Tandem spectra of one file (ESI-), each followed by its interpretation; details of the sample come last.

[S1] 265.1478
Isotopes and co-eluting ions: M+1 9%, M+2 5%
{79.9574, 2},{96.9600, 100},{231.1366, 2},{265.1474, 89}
C12H25O4S-; most likely C12H26O4S as [M-H]-. No structure assigned. (p = 0.95). Observed at 34 s. Collision energy 40.
Possible structures for C12H26O4S [M-H]- (probability): Dodecyl sulfate, CCCCCCCCCCCCOS(=O)(=O)O 0.30; dodecan-6-yl hydrogen sulfate, CCCCCCC(CCCCC)OS(=O)(=O)O 0.06; dodecan-5-yl hydrogen sulfate, CCCCCCCC(CCCC)OS(=O)(=O)O 0.06; 7-methylundecyl hydrogen sulfate, CCCCC(C)CCCCCCOS(=O)(=O)O 0.04; 2-methylundecyl hydrogen sulfate, CCCCCCCCCC(C)COS(=O)(=O)O 0.04; none of these 0.50

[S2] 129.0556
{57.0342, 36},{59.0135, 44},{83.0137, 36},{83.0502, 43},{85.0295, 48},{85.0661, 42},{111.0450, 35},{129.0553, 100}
Ion formula C6H9O3-; adduct and structure open. (p = 1.00). Observed at 35 s. Collision energy 40.

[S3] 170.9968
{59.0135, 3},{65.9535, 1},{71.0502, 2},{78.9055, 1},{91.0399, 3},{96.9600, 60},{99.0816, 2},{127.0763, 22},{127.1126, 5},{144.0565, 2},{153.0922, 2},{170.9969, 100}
Ion formula C3H7O6S-; adduct and structure open. Likely class: Organic sulfuric acids and derivatives. (p = 0.91). Observed at 36 s. Collision energy 40.

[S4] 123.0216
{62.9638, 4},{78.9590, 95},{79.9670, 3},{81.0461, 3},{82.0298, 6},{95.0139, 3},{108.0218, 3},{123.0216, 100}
C3H8O3P-; most likely C3H9O3P as [M-H]-. No structure assigned. Likely class: Organic phosphonic acids and derivatives. (p = 0.97). Observed at 36 s. Collision energy 40.
Possible structures for C3H9O3P [M-H]- (probability): propylphosphonic acid, CCCP(=O)(O)O 0.28; propan-2-ylphosphonic acid, CC(C)P(=O)(O)O 0.09; none of these 0.63

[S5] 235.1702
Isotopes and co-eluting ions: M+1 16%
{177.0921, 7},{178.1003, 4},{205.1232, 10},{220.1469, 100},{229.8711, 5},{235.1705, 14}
C15H23O2-; most likely C15H24O2 as [M-H]-. No structure assigned. (p = 0.99). Observed at 37 s. Collision energy 40.
Possible structures for C15H24O2 [M-H]- (probability): 2,6-di-tert-butyl-4-methoxyphenol, COc1cc(C(C)(C)C)c(O)c(C(C)(C)C)c1 0.31; 2,5-Di-tert-butyl-4-methoxyphenol, COc1cc(C(C)(C)C)c(O)cc1C(C)(C)C 0.16; none of these 0.53

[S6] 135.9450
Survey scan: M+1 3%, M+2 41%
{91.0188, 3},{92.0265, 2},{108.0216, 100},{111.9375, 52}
No annotation. Observed at 37 s. Collision energy 40.

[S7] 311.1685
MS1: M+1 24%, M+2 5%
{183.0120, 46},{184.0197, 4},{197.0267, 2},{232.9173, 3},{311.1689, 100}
C17H27O3S-; most likely C17H28O3S as [M-H]-. No structure assigned. Likely class: Benzene and substituted derivatives. (p = 0.99). Observed at 37 s. Collision energy 40.
Possible structures for C17H28O3S [M-H]- (probability): 4-undecan-3-ylbenzenesulfonic acid, CCCCCCCCC(CC)c1ccc(S(=O)(=O)O)cc1 0.13; 4-undecan-6-ylbenzenesulfonic acid, CCCCCC(CCCCC)c1ccc(S(=O)(=O)O)cc1 0.11; C11-LAS, CCCCCCC(CCCC)c1ccc(S(=O)(=O)O)cc1 0.07; 4-undecan-2-ylbenzenesulfonic acid, CCCCCCCCCC(C)c1ccc(S(=O)(=O)O)cc1 0.07; none of these 0.62

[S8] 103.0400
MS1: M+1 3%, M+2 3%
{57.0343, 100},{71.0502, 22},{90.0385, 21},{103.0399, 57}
Ion formula C4H7O3-; adduct and structure open. (p = 1.00). Observed at 39 s. Collision energy 40.

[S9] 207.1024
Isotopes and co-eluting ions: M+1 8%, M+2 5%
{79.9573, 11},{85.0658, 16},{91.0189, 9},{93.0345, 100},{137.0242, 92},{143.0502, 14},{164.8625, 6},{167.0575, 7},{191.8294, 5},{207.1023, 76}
C12H15O3-; most likely C12H16O3 as [M-H]-. No structure assigned. (p = 0.99). Observed at 39 s. Collision energy 40.
Possible structures for C12H16O3 [M-H]- (probability): Isoamyl salicylate, CC(C)CCOC(=O)c1ccccc1O 0.32; Amyl salicylate, CCCCCOC(=O)c1ccccc1O 0.21; 2-methylbutyl 2-hydroxybenzoate, CCC(C)COC(=O)c1ccccc1O 0.04; none of these 0.43

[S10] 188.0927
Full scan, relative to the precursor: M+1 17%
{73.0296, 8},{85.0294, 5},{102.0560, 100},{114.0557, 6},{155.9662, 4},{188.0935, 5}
C8H14NO4-; most likely C8H15NO4 as [M-H]-. No structure assigned. Likely class: Carboxylic acids and derivatives. (p = 1.00). Observed at 41 s. Collision energy 40.
Possible structures for C8H15NO4 [M-H]- (probability): 3-(2-carboxypropylamino)-2-methylpropanoic acid, CC(CNCC(C)C(=O)O)C(=O)O 0.33; methyl 3-[(3-methoxy-3-oxopropyl)amino]propanoate, COC(=O)CCNCCC(=O)OC 0.05; none of these 0.62

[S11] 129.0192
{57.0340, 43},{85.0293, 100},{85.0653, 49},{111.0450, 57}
Ion formula C5H5O4-; adduct and structure open. (p = 1.00). Observed at 41 s. Collision energy 40.

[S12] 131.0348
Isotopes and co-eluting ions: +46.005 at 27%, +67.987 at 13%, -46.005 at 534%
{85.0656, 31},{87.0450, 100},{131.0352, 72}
Ion formula C5H7O4-; adduct and structure open. (p = 1.00). Observed at 41 s. Collision energy 40.

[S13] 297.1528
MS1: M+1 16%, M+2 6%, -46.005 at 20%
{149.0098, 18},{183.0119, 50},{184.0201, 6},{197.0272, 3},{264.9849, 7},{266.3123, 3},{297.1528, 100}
Ion formula C16H25O3S-; adduct and structure open. Likely class: Benzene and substituted derivatives. (p = 0.97). Observed at 42 s. Collision energy 40.

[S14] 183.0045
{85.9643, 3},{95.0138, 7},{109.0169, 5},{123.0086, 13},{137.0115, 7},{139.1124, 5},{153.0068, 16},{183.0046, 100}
[M-H]- of 2,4-Dinitrophenol (C6H4N2O5); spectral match. O=[N+]([O-])c1ccc(O)c([N+](=O)[O-])c1. Class: Phenols. Observed at 42 s. Collision energy 40.

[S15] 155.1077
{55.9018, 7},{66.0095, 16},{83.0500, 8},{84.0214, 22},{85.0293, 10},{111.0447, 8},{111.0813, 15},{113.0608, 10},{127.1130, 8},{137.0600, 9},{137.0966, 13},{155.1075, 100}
C9H15O2-; most likely C9H16O2 as [M-H]-. No structure assigned. Likely class: Fatty Acyls. (p = 1.00). Observed at 43 s. Collision energy 40.

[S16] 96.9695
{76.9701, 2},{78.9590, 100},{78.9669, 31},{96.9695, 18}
Not annotated. Observed at 43 s. Collision energy 40.

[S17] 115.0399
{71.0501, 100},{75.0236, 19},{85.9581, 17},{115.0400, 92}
C5H7O3-; most likely C5H8O3 as [M-H]-. No structure assigned. (p = 0.90). Observed at 44 s. Collision energy 40.
Possible structures for C5H8O3 [M-H]- (probability): 3-Oxopentanoic acid, CCC(=O)CC(=O)O 0.30; 5-oxopentanoate, O=CCCCC(=O)O 0.08; alpha-Ketoisovaleric acid, CC(C)C(=O)C(=O)O 0.05; none of these 0.57

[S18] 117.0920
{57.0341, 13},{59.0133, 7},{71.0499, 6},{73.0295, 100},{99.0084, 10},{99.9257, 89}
C6H13O2-; most likely C6H14O2 as [M-H]-. No structure assigned. Likely class: Organooxygen compounds. (p = 0.98). Observed at 45 s. Collision energy 40.

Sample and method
Acquired on: Thermo Q Exactive HF-X Orbitrap
Preparation in this study: Tissue (10 mg) extracted in 80% methanol with heavy-labelled internal standards; HILIC ZIC-pHILIC pH 9; Q Exactive HF-X, positive/negative polarity switching, full MS; pooled QC injected regularly.
Study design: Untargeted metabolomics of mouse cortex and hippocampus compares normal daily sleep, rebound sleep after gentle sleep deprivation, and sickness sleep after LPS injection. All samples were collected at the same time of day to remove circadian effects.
Run type: pooled QC
Method: data-dependent MS/MS, negative mode
Sample: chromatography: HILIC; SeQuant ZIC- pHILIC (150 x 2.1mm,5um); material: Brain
Project: Balancing brain metabolic states during sickness and recovery sleep
